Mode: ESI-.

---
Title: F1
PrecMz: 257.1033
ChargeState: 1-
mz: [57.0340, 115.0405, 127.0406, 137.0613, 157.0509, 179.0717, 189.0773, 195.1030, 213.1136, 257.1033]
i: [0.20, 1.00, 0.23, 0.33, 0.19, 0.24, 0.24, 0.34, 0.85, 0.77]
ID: Ion formula C12H17O6-; adduct and structure open. Estimated probability 0.94.
Peak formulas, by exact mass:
57.0340 = C3H5O-
115.0405 = C5H7O3- (loss of C7H10O3)
127.0406 = C6H7O3- (loss of C6H10O3)
137.0613 = C8H9O2- (loss of C4H8O4)
157.0509 = C7H9O4- (loss of C5H8O2)
179.0717 = C10H11O3- (loss of C2H6O3)
189.0773 = C8H13O5- (loss of C4H4O)
195.1030 = C11H15O3- (loss of CH2O3)
213.1136 = C11H17O4- (loss of CO2)
257.1033 = C12H17O6- precursor

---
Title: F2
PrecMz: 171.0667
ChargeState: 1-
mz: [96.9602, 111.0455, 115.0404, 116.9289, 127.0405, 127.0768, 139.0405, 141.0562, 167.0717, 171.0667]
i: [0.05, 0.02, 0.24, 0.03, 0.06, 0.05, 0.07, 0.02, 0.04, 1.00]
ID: Ion formula C8H11O4-; adduct and structure open. Estimated probability 0.97.
Peak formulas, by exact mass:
111.0455 = C6H7O2- (loss of C2H4O2)
115.0404 = C5H7O3- (loss of C3H4O)
127.0405 = C6H7O3- (loss of C2H4O)
127.0768 = C7H11O2- (loss of CO2)
139.0405 = C7H7O3- (loss of CH4O)
141.0562 = C7H9O3- (loss of CH2O)
171.0667 = C8H11O4- precursor

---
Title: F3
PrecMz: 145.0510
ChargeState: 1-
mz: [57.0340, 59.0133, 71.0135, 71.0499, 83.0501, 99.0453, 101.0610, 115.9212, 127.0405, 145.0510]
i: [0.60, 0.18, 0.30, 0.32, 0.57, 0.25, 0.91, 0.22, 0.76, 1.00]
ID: Ion formula C6H9O4-; adduct and structure open. Estimated probability 1.00.
Peak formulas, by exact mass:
57.0340 = C3H5O- (loss of C3H4O3)
59.0133 = C2H3O2- (loss of C4H6O2)
71.0135 = C3H3O2- (loss of C3H6O2)
71.0499 = C4H7O- (loss of C2H2O3)
83.0501 = C5H7O- (loss of CH2O3)
99.0453 = C5H7O2- (loss of CH2O2)
101.0610 = C5H9O2- (loss of CO2)
127.0405 = C6H7O3- (loss of H2O)
145.0510 = C6H9O4- precursor
